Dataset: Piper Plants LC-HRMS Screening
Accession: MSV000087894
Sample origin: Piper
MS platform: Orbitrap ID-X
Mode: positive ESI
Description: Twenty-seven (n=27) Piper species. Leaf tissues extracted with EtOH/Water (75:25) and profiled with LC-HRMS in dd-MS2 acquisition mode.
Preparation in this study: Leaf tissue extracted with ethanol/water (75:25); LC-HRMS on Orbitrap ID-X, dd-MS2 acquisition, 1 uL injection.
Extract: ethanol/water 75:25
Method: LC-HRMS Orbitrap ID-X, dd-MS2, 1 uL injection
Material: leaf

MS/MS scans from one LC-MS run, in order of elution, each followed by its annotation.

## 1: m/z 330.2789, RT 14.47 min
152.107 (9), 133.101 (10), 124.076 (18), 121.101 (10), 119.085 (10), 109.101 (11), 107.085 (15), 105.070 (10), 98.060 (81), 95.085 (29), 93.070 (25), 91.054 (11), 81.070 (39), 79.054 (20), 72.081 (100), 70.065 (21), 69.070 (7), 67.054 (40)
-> Ion formula C22H36NO+; adduct and structure open. Likely class: Pyrrolidines. (p = 1.00).
Fragment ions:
67.054 C5H7+
69.070 C5H9+
70.065 C4H8N+
72.081 C4H10N+
79.054 C6H7+
81.070 C6H9+
91.054 C7H7+
93.070 C7H9+
95.085 C7H11+
98.060 C5H8NO+
105.070 C8H9+
107.085 C8H11+
109.101 C8H13+
119.085 C9H11+
121.101 C9H13+
124.076 C7H10NO+
133.101 C10H13+
152.107 C9H14NO+

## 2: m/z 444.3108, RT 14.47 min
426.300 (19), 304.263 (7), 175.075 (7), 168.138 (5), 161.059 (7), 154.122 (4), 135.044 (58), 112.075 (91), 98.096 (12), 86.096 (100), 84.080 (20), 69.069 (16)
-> Ion formula C27H42NO4+; adduct and structure open. Likely class: Benzodioxoles. (p = 1.00).
Fragment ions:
69.069 C5H9+
84.080 C5H10N+
86.096 C5H12N+
98.096 C6H12N+
112.075 C6H10NO+
135.044 C8H7O2+
154.122 C9H16NO+
161.059 C10H9O2+
168.138 C10H18NO+
175.075 C11H11O2+
304.263 C20H34NO+
426.300 C27H40NO3+ (H2O lost)

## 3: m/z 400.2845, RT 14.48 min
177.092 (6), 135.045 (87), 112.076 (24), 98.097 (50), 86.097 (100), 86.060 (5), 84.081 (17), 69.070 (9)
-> Ion C25H38NO3+, likely [M+H]+ of C25H37NO3; structure open. Likely class: Benzodioxoles. (p = 0.99).
Possible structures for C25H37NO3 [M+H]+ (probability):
0.18 O=C(CCCCCCCCCCC=Cc1ccc2c(c1)OCO2)N1CCCCC1 (in silico)
0.82 not listed
Fragment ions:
69.070 C5H9+
84.081 C5H10N+
86.060 C4H8NO+
86.097 C5H12N+
98.097 C6H12N+
112.076 C6H10NO+

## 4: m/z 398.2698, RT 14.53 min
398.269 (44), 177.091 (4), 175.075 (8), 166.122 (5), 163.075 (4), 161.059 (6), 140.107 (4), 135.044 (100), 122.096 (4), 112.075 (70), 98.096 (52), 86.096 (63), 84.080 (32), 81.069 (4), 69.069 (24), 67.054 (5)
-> Ion formula C25H36NO3+; adduct and structure open. Likely class: Benzodioxoles. Possibly formed in the source. (p = 1.00).
Fragment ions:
67.054 C5H7+
69.069 C5H9+
81.069 C6H9+
84.080 C5H10N+
86.096 C5H12N+
98.096 C6H12N+
112.075 C6H10NO+
122.096 C8H12N+
135.044 C8H7O2+
140.107 C8H14NO+
161.059 C10H9O2+
163.075 C10H11O2+
166.122 C10H16NO+
175.075 C11H11O2+
177.091 C11H13O2+
398.269 C25H36NO3+ (precursor)

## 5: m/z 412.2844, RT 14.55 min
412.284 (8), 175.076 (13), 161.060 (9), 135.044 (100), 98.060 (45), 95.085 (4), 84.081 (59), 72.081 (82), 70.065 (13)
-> Ion formula C26H38NO3+; adduct and structure open. Likely class: Benzodioxoles. (p = 1.00).
Fragment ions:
70.065 C4H8N+
72.081 C4H10N+
84.081 C5H10N+
95.085 C7H11+
98.060 C5H8NO+
135.044 C8H7O2+
161.060 C10H9O2+
175.076 C11H11O2+
412.284 C26H38NO3+ (precursor)

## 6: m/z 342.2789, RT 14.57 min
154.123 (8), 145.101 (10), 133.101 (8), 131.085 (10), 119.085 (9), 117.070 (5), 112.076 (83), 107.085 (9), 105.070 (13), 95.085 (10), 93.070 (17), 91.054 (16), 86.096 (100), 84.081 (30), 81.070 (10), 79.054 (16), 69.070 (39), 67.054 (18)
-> Ion formula C23H36NO+; adduct and structure open. (p = 0.94).
Fragment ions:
67.054 C5H7+
69.070 C5H9+
79.054 C6H7+
81.070 C6H9+
84.081 C5H10N+
86.096 C5H12N+
91.054 C7H7+
93.070 C7H9+
95.085 C7H11+
105.070 C8H9+
107.085 C8H11+
112.076 C6H10NO+
117.070 C9H9+
119.085 C9H11+
131.085 C10H11+
133.101 C10H13+
145.101 C11H13+
154.123 C9H16NO+

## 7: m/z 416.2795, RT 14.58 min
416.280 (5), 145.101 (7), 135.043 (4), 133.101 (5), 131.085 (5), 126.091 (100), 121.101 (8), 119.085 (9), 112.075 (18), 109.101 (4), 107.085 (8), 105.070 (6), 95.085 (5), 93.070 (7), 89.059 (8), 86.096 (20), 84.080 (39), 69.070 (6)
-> Best ion formula, uncertain: C25H38NO4+. (p = 0.79).
Fragment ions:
69.070 C5H9+
84.080 C5H10N+
86.096 C5H12N+
93.070 C7H9+
95.085 C7H11+
105.070 C8H9+
107.085 C8H11+
109.101 C8H13+
112.075 C6H10NO+
119.085 C9H11+
121.101 C9H13+
126.091 C7H12NO+
131.085 C10H11+
133.101 C10H13+
135.043 C8H7O2+
145.101 C11H13+
416.280 C25H38NO4+ (precursor)

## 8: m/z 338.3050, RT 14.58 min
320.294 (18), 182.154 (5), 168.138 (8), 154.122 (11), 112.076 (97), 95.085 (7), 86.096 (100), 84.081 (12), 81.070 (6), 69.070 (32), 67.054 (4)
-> Ion formula C21H40NO2+; adduct and structure open. (p = 1.00).
Fragment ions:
67.054 C5H7+
69.070 C5H9+
81.070 C6H9+
84.081 C5H10N+
86.096 C5H12N+
95.085 C7H11+
112.076 C6H10NO+
154.122 C9H16NO+
168.138 C10H18NO+
182.154 C11H20NO+
320.294 C21H38NO+ (H2O lost)

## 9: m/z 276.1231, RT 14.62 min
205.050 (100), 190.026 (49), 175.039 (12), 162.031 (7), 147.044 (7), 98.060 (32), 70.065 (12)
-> Ion formula C15H18NO4+; adduct and structure open. (p = 1.00).
Fragment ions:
70.065 C4H8N+
98.060 C5H8NO+
147.044 C9H7O2+
175.039 C10H7O3+
190.026 C10H6O4+•
205.050 C11H9O4+ (C4H9N lost)

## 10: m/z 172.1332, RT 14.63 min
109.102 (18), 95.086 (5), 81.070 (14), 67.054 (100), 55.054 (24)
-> Ion formula C9H18NO2+; adduct and structure open. (p = 0.99).
Fragment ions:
55.054 C4H7+
67.054 C5H7+
81.070 C6H9+ (C3H9NO2 lost)
95.086 C7H11+ (C2H7NO2 lost)
109.102 C8H13+ (CH5NO2 lost)

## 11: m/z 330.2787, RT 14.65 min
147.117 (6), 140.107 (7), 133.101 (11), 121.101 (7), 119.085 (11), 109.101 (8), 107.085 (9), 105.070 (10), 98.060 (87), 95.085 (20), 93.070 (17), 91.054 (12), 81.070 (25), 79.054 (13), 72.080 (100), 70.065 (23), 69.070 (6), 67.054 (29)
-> Ion formula C22H36NO+; adduct and structure open. Likely class: Pyrrolidines. (p = 1.00).
Fragment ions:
67.054 C5H7+
69.070 C5H9+
70.065 C4H8N+
72.080 C4H10N+
79.054 C6H7+
81.070 C6H9+
91.054 C7H7+
93.070 C7H9+
95.085 C7H11+
98.060 C5H8NO+
105.070 C8H9+
107.085 C8H11+
109.101 C8H13+
119.085 C9H11+
121.101 C9H13+
133.101 C10H13+
140.107 C8H14NO+
147.117 C11H15+

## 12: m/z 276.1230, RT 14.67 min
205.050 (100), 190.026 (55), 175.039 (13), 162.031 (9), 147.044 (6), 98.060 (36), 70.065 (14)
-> Ion formula C15H18NO4+; adduct and structure open. (p = 1.00).
Fragment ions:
70.065 C4H8N+
98.060 C5H8NO+
147.044 C9H7O2+
175.039 C10H7O3+
190.026 C10H6O4+•
205.050 C11H9O4+ (C4H9N lost)

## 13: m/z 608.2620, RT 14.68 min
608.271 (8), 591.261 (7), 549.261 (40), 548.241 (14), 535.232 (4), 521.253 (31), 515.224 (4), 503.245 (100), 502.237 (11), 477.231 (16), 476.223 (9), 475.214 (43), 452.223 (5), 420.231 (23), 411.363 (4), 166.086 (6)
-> Unknown.

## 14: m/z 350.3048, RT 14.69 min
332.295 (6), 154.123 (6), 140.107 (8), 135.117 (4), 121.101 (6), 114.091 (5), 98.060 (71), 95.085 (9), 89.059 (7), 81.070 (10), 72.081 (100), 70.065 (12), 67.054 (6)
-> Ion C22H40NO2+, likely [M+H]+ of C22H39NO2; structure open. (p = 0.96).
Fragment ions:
67.054 C5H7+
70.065 C4H8N+
72.081 C4H10N+
81.070 C6H9+
95.085 C7H11+
98.060 C5H8NO+
114.091 C6H12NO+
121.101 C9H13+
135.117 C10H15+
140.107 C8H14NO+
154.123 C9H16NO+
332.295 C22H38NO+ (H2O lost)

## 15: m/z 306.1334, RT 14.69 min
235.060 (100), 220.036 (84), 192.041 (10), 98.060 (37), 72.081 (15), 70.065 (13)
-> Ion formula C16H20NO5+; adduct and structure open. (p = 1.00).
Fragment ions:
70.065 C4H8N+
72.081 C4H10N+
98.060 C5H8NO+
220.036 C11H8O5+•
235.060 C12H11O5+ (C4H9N lost)

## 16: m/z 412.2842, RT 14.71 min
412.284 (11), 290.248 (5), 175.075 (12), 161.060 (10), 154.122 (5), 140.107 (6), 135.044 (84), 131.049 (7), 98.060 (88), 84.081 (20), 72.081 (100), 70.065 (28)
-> Ion formula C26H38NO3+; adduct and structure open. Likely class: Benzodioxoles. (p = 1.00).
Fragment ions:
70.065 C4H8N+
72.081 C4H10N+
84.081 C5H10N+
98.060 C5H8NO+
131.049 C9H7O+
135.044 C8H7O2+
140.107 C8H14NO+
154.122 C9H16NO+
161.060 C10H9O2+
175.075 C11H11O2+
290.248 C19H32NO+
412.284 C26H38NO3+ (precursor)

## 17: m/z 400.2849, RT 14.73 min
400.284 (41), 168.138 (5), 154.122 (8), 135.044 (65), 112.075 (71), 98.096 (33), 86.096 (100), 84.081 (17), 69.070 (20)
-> Ion formula C25H38NO3+; adduct and structure open. Likely class: Benzodioxoles. (p = 1.00).
Fragment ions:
69.070 C5H9+
84.081 C5H10N+
86.096 C5H12N+
98.096 C6H12N+
112.075 C6H10NO+
135.044 C8H7O2+
154.122 C9H16NO+
168.138 C10H18NO+
400.284 C25H38NO3+ (precursor)

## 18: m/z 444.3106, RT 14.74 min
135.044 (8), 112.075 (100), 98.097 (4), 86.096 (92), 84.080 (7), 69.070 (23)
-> Ion C27H42NO4+, likely [M+H]+ of C27H41NO4; structure open. Likely class: Benzodioxoles. (p = 0.95).
Fragment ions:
69.070 C5H9+
84.080 C5H10N+
86.096 C5H12N+
98.097 C6H12N+
112.075 C6H10NO+
135.044 C8H7O2+

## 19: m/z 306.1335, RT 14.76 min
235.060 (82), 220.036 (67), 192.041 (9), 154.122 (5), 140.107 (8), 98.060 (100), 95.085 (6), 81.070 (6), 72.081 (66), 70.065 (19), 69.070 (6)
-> Ion formula C16H20NO5+; adduct and structure open. (p = 1.00).
Fragment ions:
69.070 C5H9+
70.065 C4H8N+
72.081 C4H10N+
81.070 C6H9+
95.085 C7H11+
98.060 C5H8NO+
140.107 C8H14NO+
154.122 C9H16NO+
220.036 C11H8O5+•
235.060 C12H11O5+ (C4H9N lost)

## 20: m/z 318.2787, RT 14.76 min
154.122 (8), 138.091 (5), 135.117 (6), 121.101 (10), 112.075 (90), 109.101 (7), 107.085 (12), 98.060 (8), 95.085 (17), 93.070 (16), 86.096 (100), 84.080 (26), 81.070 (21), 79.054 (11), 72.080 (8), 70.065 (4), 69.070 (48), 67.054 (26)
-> Ion formula C21H36NO+; adduct and structure open. Likely class: Piperidines. (p = 1.00).
Fragment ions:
67.054 C5H7+
69.070 C5H9+
70.065 C4H8N+
72.080 C4H10N+
79.054 C6H7+
81.070 C6H9+
84.080 C5H10N+
86.096 C5H12N+
93.070 C7H9+
95.085 C7H11+
98.060 C5H8NO+
107.085 C8H11+
109.101 C8H13+
112.075 C6H10NO+
121.101 C9H13+
135.117 C10H15+
138.091 C8H12NO+
154.122 C9H16NO+

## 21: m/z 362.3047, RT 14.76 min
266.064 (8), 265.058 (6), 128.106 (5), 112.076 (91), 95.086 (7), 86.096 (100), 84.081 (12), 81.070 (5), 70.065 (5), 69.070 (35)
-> Ion formula C23H40NO2+; adduct and structure open. (p = 0.94).
Fragment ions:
69.070 C5H9+
70.065 C4H8N+
81.070 C6H9+
84.081 C5H10N+
86.096 C5H12N+
95.086 C7H11+
112.076 C6H10NO+
128.106 C7H14NO+

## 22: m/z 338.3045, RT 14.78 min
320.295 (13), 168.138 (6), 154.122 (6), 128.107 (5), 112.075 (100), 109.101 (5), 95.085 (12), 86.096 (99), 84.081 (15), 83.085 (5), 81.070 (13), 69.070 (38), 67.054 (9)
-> Ion formula C21H40NO2+; adduct and structure open. (p = 1.00).
Fragment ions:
67.054 C5H7+
69.070 C5H9+
81.070 C6H9+
83.085 C6H11+
84.081 C5H10N+
86.096 C5H12N+
95.085 C7H11+
109.101 C8H13+
112.075 C6H10NO+
128.107 C7H14NO+
154.122 C9H16NO+
168.138 C10H18NO+
320.295 C21H38NO+ (H2O lost)

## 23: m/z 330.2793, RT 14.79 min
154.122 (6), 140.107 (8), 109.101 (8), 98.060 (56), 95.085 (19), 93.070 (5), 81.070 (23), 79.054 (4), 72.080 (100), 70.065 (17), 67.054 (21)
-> Ion formula C22H36NO+; adduct and structure open. Likely class: Pyrrolidines. (p = 1.00).
Fragment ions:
67.054 C5H7+
70.065 C4H8N+
72.080 C4H10N+
79.054 C6H7+
81.070 C6H9+
93.070 C7H9+
95.085 C7H11+
98.060 C5H8NO+
109.101 C8H13+
140.107 C8H14NO+
154.122 C9H16NO+

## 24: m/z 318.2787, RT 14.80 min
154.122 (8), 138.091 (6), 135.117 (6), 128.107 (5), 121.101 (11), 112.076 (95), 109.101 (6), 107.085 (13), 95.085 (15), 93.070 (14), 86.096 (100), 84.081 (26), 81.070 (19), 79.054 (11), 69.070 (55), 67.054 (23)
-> Ion formula C21H36NO+; adduct and structure open. (p = 1.00).
Fragment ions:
67.054 C5H7+
69.070 C5H9+
79.054 C6H7+
81.070 C6H9+
84.081 C5H10N+
86.096 C5H12N+
93.070 C7H9+
95.085 C7H11+
107.085 C8H11+
109.101 C8H13+
112.076 C6H10NO+
121.101 C9H13+
128.107 C7H14NO+
135.117 C10H15+
138.091 C8H12NO+
154.122 C9H16NO+

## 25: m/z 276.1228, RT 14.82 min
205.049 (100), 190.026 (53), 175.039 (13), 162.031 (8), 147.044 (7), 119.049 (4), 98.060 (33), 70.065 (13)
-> Ion formula C15H18NO4+; adduct and structure open. (p = 1.00).
Fragment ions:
70.065 C4H8N+
98.060 C5H8NO+
119.049 C8H7O+
147.044 C9H7O2+
175.039 C10H7O3+
190.026 C10H6O4+•
205.049 C11H9O4+ (C4H9N lost)

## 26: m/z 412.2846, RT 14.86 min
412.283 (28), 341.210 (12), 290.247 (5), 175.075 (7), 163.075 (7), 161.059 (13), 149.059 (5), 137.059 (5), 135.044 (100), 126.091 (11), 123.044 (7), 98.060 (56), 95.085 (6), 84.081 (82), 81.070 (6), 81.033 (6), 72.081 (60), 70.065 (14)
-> Ion formula C26H38NO3+; adduct and structure open. Likely class: Benzodioxoles. (p = 1.00).
Fragment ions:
70.065 C4H8N+
72.081 C4H10N+
81.033 C5H5O+
81.070 C6H9+
84.081 C5H10N+
95.085 C7H11+
98.060 C5H8NO+
123.044 C7H7O2+
126.091 C7H12NO+
135.044 C8H7O2+
137.059 C8H9O2+
149.059 C9H9O2+
161.059 C10H9O2+
163.075 C10H11O2+
175.075 C11H11O2+
290.247 C19H32NO+
341.210 C22H29O3+ (C4H9N lost)
412.283 C26H38NO3+ (precursor)

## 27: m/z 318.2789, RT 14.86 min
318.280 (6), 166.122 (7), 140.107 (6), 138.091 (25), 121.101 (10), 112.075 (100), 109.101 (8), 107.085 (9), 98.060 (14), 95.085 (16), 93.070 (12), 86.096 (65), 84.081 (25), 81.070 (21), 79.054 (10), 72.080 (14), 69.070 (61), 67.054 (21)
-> Ion formula C21H36NO+; adduct and structure open. Likely class: Piperidines. (p = 1.00).
Fragment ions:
67.054 C5H7+
69.070 C5H9+
72.080 C4H10N+
79.054 C6H7+
81.070 C6H9+
84.081 C5H10N+
86.096 C5H12N+
93.070 C7H9+
95.085 C7H11+
98.060 C5H8NO+
107.085 C8H11+
109.101 C8H13+
112.075 C6H10NO+
121.101 C9H13+
138.091 C8H12NO+
140.107 C8H14NO+
166.122 C10H16NO+
318.280 C21H36NO+ (precursor)

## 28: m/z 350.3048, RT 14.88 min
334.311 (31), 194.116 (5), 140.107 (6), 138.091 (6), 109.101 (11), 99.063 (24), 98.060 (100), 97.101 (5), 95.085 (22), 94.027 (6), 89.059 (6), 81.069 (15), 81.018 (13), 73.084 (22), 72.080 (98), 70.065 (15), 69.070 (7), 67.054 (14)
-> Ion C22H40NO2+, likely [M+H]+ of C22H39NO2; structure open. (p = 0.92).
Fragment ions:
67.054 C5H7+
69.070 C5H9+
70.065 C4H8N+
72.080 C4H10N+
81.069 C6H9+
95.085 C7H11+
97.101 C7H13+
98.060 C5H8NO+
109.101 C8H13+
138.091 C8H12NO+
140.107 C8H14NO+
194.116 C11H16NO2+

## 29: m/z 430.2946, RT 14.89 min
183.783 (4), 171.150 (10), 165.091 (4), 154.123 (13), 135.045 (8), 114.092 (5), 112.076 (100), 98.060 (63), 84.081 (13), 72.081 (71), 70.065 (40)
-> Ion formula C26H40NO4+; adduct and structure open. Likely class: Benzodioxoles. (p = 0.93).
Fragment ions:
70.065 C4H8N+
72.081 C4H10N+
84.081 C5H10N+
98.060 C5H8NO+
112.076 C6H10NO+
114.092 C6H12NO+
135.045 C8H7O2+
165.091 C10H13O2+
